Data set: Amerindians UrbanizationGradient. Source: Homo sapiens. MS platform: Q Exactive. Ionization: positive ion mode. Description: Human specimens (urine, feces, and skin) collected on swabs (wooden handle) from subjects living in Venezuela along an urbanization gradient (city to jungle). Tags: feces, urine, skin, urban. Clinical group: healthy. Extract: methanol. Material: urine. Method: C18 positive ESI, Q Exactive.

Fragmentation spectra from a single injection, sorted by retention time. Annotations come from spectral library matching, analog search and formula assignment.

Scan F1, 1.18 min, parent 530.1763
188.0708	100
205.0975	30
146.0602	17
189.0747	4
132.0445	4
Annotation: Not annotated.

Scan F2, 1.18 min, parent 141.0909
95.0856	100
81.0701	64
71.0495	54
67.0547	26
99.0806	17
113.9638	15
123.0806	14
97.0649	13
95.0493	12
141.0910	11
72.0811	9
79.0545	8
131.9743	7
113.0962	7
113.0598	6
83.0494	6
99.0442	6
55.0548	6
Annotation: The ion is C8H13O2+.
Peak assignments: 55.0548: C4H7+ (C4H6O2 lost) | 67.0547: C5H7+ (C3H6O2 lost) | 71.0495: C4H7O+ (C4H6O lost) | 79.0545: C6H7+ (C2H6O2 lost) | 81.0701: C6H9+ (C2H4O2 lost) | 83.0494: C5H7O+ (C3H6O lost) | 95.0493: C6H7O+ (C2H6O lost) | 95.0856: C7H11+ (CH2O2 lost) | 97.0649: C6H9O+ (C2H4O lost) | 99.0442: C5H7O2+ (C3H6 lost) | 99.0806: C6H11O+ (C2H2O lost) | 113.0598: C6H9O2+ (C2H4 lost) | 113.0962: C7H13O+ (CO lost) | 123.0806: C8H11O+ (H2O lost) | 141.0910: C8H13O2+ (precursor)

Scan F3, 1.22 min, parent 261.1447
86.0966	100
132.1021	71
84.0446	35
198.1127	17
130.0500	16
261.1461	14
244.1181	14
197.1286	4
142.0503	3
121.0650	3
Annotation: gamma-Glutamylleucine, C11H20N2O5, [M+H]+, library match (level 2). SMILES CC(C)CC(NC(=O)CCC(N)C(=O)O)C(=O)O Isomers are not excluded.
Peak assignments: 84.0446: C4H6NO+ | 86.0966: C5H12N+ | 130.0500: C5H8NO3+ | 132.1021: C6H14NO2+ | 142.0503: C6H8NO3+ | 198.1127: C10H16NO3+ (CH5NO2 lost) | 244.1181: C11H18NO5+ (NH3 lost) | 261.1461: C11H21N2O5+ (precursor)

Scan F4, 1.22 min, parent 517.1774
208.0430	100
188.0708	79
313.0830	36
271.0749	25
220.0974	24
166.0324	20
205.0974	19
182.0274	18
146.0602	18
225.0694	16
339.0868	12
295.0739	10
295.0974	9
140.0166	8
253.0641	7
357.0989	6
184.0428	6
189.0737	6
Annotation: Unassigned.

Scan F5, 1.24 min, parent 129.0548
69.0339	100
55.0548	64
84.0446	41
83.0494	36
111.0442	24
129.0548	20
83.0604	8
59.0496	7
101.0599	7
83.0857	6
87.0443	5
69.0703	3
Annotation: Likely formula C6H8O3 ([M+H]+, ion C6H9O3+).
Candidates for C6H8O3 [M+H]+, with the chance of each: 2-Acetylbutyrolactone, CC(=O)C1CCOC1=O: 22% | 5-acetyloxolan-2-one, CC(=O)C1CCC(=O)O1: 6% | 3,3a,4,6a-tetrahydro-2H-furo[2,3-b]furan-5-one, O=C1CC2CCOC2O1: 6% | not listed: 66%
Peak assignments: 55.0548: C4H7+ (C2H2O3 lost) | 59.0496: C3H7O+ (C3H2O2 lost) | 69.0339: C4H5O+ (C2H4O2 lost) | 83.0494: C5H7O+ (CH2O2 lost) | 87.0443: C4H7O2+ (C2H2O lost) | 101.0599: C5H9O2+ (CO lost) | 111.0442: C6H7O2+ (H2O lost) | 129.0548: C6H9O3+ (precursor)

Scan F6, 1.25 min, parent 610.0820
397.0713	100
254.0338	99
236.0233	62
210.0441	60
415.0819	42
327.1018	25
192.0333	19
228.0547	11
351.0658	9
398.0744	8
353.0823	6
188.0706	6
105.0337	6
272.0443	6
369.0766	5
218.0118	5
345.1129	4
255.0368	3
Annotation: Unknown.

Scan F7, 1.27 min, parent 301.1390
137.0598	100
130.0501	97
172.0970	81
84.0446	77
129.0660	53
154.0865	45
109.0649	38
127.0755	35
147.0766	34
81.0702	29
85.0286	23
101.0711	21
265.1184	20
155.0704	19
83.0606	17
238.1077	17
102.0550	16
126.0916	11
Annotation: The ion is C13H21N2O6+. Class: Carboxylic acids and derivatives.
Peak assignments: 81.0702: C6H9+ | 83.0606: C4H7N2+ | 84.0446: C4H6NO+ | 85.0286: C4H5O2+ | 101.0711: C4H9N2O+ | 102.0550: C4H8NO2+ | 109.0649: C7H9O+ | 126.0916: C7H12NO+ | 127.0755: C7H11O2+ | 129.0660: C5H9N2O2+ | 130.0501: C5H8NO3+ | 137.0598: C8H9O2+ | 147.0766: C5H11N2O3+ | 154.0865: C8H12NO2+ | 155.0704: C8H11O3+ | 172.0970: C8H14NO3+ | 238.1077: C12H16NO4+ (CH5NO2 lost) | 265.1184: C13H17N2O4+ (2 H2O lost)

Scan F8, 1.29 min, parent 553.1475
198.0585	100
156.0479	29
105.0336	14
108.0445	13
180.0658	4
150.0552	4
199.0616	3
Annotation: Unassigned.

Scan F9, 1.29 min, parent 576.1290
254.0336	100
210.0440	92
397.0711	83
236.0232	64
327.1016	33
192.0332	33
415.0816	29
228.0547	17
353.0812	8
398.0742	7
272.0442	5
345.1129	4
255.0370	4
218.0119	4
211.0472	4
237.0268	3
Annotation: Unassigned.

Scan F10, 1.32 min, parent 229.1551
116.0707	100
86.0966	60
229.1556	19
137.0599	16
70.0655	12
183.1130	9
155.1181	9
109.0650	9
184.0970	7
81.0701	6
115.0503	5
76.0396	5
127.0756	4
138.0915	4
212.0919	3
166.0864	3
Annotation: [M+H]+ of C11H20N2O3. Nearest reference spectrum H-Ile-Pro-OH, CCC(C)C(N)C(=O)N1CCCC1C(=O)O; the fit is partial, so an isomer is as likely.
Peak assignments: 70.0655: C4H8N+ | 86.0966: C5H12N+ | 116.0707: C5H10NO2+ | 183.1130: C9H15N2O2+ (C2H6O lost) | 229.1556: C11H21N2O3+ (precursor)

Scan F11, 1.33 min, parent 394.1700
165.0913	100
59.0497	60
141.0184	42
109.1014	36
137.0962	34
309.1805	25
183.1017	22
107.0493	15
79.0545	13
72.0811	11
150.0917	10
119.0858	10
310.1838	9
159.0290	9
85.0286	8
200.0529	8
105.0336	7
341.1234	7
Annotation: Likely formula C16H24O10 ([M+NH4]+, ion C16H28NO10+).
Peak assignments: 59.0497: C3H7O+ | 79.0545: C6H7+ | 85.0286: C4H5O2+ | 105.0336: C7H5O+ | 107.0493: C7H7O+ | 109.1014: C8H13+ | 119.0858: C9H11+ | 137.0962: C9H13O+ | 141.0184: C6H5O4+ | 150.0917: C9H12NO+ | 159.0290: C6H7O5+ | 165.0913: C10H13O2+ | 183.1017: C10H15O3+ | 341.1234: C16H21O8+ (2 H2O + NH3 lost)

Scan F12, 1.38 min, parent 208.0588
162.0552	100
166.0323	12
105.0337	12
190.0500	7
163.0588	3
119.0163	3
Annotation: No annotation.

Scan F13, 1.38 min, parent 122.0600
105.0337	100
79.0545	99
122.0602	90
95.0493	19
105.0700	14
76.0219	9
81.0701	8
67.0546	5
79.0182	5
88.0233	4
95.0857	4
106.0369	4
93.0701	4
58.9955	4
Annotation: The ion is C7H8NO+.
Peak assignments: 67.0546: C5H7+ (C2HNO lost) | 79.0182: C5H3O+ (C2H5N lost) | 79.0545: C6H7+ (HNCO lost) | 95.0493: C6H7O+ (HCN lost) | 105.0337: C7H5O+ (NH3 lost) | 122.0602: C7H8NO+ (precursor)

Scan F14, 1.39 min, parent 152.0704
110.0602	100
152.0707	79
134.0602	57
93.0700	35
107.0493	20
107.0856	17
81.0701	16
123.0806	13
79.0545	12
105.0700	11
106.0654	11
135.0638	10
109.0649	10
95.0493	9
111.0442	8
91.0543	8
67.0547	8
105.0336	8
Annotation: The ion is C8H10NO2+.
Peak assignments: 67.0547: C5H7+ (C3H3NO2 lost) | 79.0545: C6H7+ (C2H3NO2 lost) | 81.0701: C6H9+ (C2HNO2 lost) | 91.0543: C7H7+ (CH3NO2 lost) | 93.0700: C7H9+ (CHNO2 lost) | 95.0493: C6H7O+ (C2H3NO lost) | 105.0336: C7H5O+ (CH5NO lost) | 106.0654: C7H8N+ (CH2O2 lost) | 107.0493: C7H7O+ (CH3NO lost) | 109.0649: C7H9O+ (HNCO lost) | 110.0602: C6H8NO+ (C2H2O lost) | 111.0442: C6H7O2+ (C2H3N lost) | 134.0602: C8H8NO+ (H2O lost) | 152.0707: C8H10NO2+ (precursor)

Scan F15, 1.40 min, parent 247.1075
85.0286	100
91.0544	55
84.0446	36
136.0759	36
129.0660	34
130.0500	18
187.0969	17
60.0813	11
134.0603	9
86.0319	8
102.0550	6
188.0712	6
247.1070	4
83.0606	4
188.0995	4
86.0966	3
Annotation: The ion is C13H15N2O3+.
Peak assignments: 60.0813: C3H10N+ | 84.0446: C4H6NO+ | 85.0286: C4H5O2+ | 91.0544: C7H7+ | 102.0550: C4H8NO2+ | 129.0660: C5H9N2O2+ | 130.0500: C5H8NO3+ | 134.0603: C8H8NO+ | 136.0759: C8H10NO+ | 188.0712: C11H10NO2+ (C2H5NO lost) | 247.1070: C13H15N2O3+ (precursor)

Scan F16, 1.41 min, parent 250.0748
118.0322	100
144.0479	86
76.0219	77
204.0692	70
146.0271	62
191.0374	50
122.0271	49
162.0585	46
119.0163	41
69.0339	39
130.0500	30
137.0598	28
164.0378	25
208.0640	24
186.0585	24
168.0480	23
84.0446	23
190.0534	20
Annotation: Likely formula C9H15NO5S ([M+H]+, ion C9H16NO5S+).
Candidates for C9H15NO5S [M+H]+, with the chance of each: CC(=O)NC(CSCC(C)C(=O)O)C(=O)O: 35% | 3-[(2R)-2-acetamido-2-carboxyethyl]sulfanylbutanoic acid, CC(=O)NC(CSC(C)CC(=O)O)C(=O)O: 26% | not listed: 39%
Peak assignments: 69.0339: C4H5O+ | 76.0219: C2H6NS+ | 84.0446: C4H6NO+ | 118.0322: C4H8NOS+ | 119.0163: C4H7O2S+ | 122.0271: C3H8NO2S+ | 130.0500: C5H8NO3+ | 137.0598: C8H9O2+ | 144.0479: C6H10NOS+ | 146.0271: C5H8NO2S+ | 162.0585: C6H12NO2S+ (C3H4O3 lost) | 164.0378: C5H10NO3S+ (C4H6O2 lost) | 168.0480: C8H10NOS+ (CH6O4 lost) | 186.0585: C8H12NO2S+ (CH2O2 + H2O lost) | 190.0534: C7H12NO3S+ (C2H4O2 lost) | 191.0374: C7H11O4S+ (C2H5NO lost) | 204.0692: C8H14NO3S+ (CH2O2 lost) | 208.0640: C7H14NO4S+ (C2H2O lost)

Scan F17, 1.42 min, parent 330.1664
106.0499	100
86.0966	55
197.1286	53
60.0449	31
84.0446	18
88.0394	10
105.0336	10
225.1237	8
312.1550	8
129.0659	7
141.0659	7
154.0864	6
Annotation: The ion is C14H24N3O6+. Class: Carboxylic acids and derivatives.
Candidates, with the chance of each: Glu-Leu-Ser, CC(C)CC(NC(=O)C(N)CCC(=O)O)C(=O)NC(CO)C(=O)O as [M+H-H2O]+: 12% | CC(C)CC(NC(=O)C1CCC(=O)N1)C(=O)NC(CO)C(=O)O as [M+H]+ (in silico): 7% | Glu-Ile-Ser, CCC(C)C(NC(=O)C(N)CCC(=O)O)C(=O)NC(CO)C(=O)O as [M+H-H2O]+: 4% | not listed: 77%
Peak assignments: 60.0449: C2H6NO+ | 84.0446: C4H6NO+ | 86.0966: C5H12N+ | 88.0394: C3H6NO2+ | 105.0336: C7H5O+ | 106.0499: C3H8NO3+ | 129.0659: C5H9N2O2+ | 141.0659: C6H9N2O2+ | 154.0864: C8H12NO2+ | 197.1286: C10H17N2O2+ | 225.1237: C11H17N2O3+ | 312.1550: C14H22N3O5+ (H2O lost)

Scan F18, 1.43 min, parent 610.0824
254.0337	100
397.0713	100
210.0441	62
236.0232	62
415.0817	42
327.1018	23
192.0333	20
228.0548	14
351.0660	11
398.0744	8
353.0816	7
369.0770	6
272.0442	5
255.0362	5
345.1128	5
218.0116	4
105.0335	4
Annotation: Unknown.

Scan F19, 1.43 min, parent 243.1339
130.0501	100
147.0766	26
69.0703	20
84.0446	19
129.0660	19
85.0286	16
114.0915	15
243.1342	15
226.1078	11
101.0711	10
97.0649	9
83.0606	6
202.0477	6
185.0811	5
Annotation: Likely formula C11H18N2O4 ([M+H]+, ion C11H19N2O4+).
Peak assignments: 69.0703: C5H9+ | 83.0606: C4H7N2+ | 84.0446: C4H6NO+ | 85.0286: C4H5O2+ | 97.0649: C6H9O+ | 101.0711: C4H9N2O+ | 114.0915: C6H12NO+ | 129.0660: C5H9N2O2+ | 130.0501: C5H8NO3+ | 147.0766: C5H11N2O3+ (C6H8O lost) | 185.0811: C9H13O4+ (C2H6N2 lost) | 226.1078: C11H16NO4+ (NH3 lost) | 243.1342: C11H19N2O4+ (precursor)

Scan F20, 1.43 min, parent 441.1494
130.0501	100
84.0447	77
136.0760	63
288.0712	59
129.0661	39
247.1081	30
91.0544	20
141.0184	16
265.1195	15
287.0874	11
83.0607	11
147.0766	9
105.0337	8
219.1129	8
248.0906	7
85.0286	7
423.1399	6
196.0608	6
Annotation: Likely formula C19H24N2O10 ([M+H]+, ion C19H25N2O10+).
Candidates for C19H24N2O10 [M+H]+, with the chance of each: NC(=O)CCC(NC(=O)Cc1ccccc1)C(=O)OC1OC(C(=O)O)C(O)C(O)C1O (in silico): 13% | not listed: 87%
Peak assignments: 83.0607: C4H7N2+ | 84.0447: C4H6NO+ | 85.0286: C4H5O2+ | 91.0544: C7H7+ | 105.0337: C7H5O+ | 129.0661: C5H9N2O2+ | 130.0501: C5H8NO3+ | 136.0760: C8H10NO+ | 141.0184: C6H5O4+ | 147.0766: C5H11N2O3+ | 196.0608: C9H10NO4+ | 219.1129: C12H15N2O2+ | 247.1081: C13H15N2O3+ | 265.1195: C13H17N2O4+ | 287.0874: C11H15N2O7+ | 288.0712: C11H14NO8+ | 423.1399: C19H23N2O9+ (H2O lost)

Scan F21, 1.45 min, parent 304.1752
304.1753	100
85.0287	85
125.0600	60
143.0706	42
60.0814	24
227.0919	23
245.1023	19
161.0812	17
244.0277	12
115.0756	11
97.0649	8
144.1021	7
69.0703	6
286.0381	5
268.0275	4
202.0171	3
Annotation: Level 3: CAR 7:1;O2 | C14H25NO6 | [M+H]+.
Peak assignments: 60.0814: C3H10N+ | 69.0703: C5H9+ | 85.0287: C4H5O2+ | 97.0649: C6H9O+ | 115.0756: C6H11O2+ | 125.0600: C7H9O2+ | 143.0706: C7H11O3+ | 144.1021: C7H14NO2+ | 161.0812: C7H13O4+ | 227.0919: C11H15O5+ (C3H11NO lost) | 245.1023: C11H17O6+ (C3H9N lost) | 304.1753: C14H26NO6+ (precursor)

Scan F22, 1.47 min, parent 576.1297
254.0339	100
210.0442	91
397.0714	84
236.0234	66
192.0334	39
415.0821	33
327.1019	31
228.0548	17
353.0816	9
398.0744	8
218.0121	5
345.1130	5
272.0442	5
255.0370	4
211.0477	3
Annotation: Unassigned.

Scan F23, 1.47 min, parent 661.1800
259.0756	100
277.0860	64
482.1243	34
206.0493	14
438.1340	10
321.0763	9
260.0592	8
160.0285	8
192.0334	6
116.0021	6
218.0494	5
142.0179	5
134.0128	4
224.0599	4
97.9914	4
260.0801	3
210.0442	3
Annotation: No annotation.

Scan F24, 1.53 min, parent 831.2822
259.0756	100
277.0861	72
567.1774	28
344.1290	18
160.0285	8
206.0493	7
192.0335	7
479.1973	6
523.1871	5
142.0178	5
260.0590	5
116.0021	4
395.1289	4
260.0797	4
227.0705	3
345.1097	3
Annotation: No annotation.

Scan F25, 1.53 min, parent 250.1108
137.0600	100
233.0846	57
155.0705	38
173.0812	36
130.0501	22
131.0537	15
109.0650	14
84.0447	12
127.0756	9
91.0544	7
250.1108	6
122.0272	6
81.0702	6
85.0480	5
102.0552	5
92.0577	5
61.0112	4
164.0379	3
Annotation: The ion is C10H20NO4S+.
Peak assignments: 81.0702: C6H9+ | 91.0544: C7H7+ | 109.0650: C7H9O+ | 127.0756: C7H11O2+ | 131.0537: C6H11OS+ | 137.0600: C8H9O2+ | 155.0705: C8H11O3+ (C2H9NOS lost) | 173.0812: C8H13O4+ (C2H7NS lost) | 233.0846: C10H17O4S+ (NH3 lost) | 250.1108: C10H20NO4S+ (precursor)

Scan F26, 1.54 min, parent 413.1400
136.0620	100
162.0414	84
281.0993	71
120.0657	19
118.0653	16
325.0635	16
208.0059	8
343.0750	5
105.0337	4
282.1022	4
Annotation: Tentative: N6-Threonylcarbamoyladenosine (C15H20N6O8, [M+H]+), CC(O)C(NC(=O)Nc1ncnc2c1ncn2C1OC(CO)C(O)C1O)C(=O)O, or a close isomer.
Peak assignments: 120.0657: C4H10NO3+ | 136.0620: C5H6N5+ | 162.0414: C6H4N5O+ | 281.0993: C10H13N6O4+

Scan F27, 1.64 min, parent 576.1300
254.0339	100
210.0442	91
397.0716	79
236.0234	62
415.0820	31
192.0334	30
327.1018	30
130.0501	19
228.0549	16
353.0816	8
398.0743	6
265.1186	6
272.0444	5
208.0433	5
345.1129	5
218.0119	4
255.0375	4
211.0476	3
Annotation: Unassigned.

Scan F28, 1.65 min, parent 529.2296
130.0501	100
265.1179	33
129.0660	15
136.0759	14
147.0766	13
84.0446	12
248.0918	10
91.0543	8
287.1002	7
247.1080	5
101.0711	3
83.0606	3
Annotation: The ion is C26H33N4O8+.
Candidates for C13H16N2O4 [2M+H]+, with the chance of each: Phenylacetylglutamine, NC(=O)CCC(NC(=O)Cc1ccccc1)C(=O)O: 30% | not listed: 70%
Peak assignments: 84.0446: C4H6NO+ | 91.0543: C7H7+ | 129.0660: C5H9N2O2+ | 130.0501: C5H8NO3+ | 136.0759: C8H10NO+ | 147.0766: C5H11N2O3+ | 247.1080: C13H15N2O3+ | 248.0918: C13H14NO4+ | 265.1179: C13H17N2O4+

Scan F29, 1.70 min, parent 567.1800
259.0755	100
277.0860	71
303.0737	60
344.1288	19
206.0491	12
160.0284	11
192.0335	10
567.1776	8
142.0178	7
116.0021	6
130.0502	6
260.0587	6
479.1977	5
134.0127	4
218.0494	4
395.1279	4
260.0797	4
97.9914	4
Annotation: Unknown.
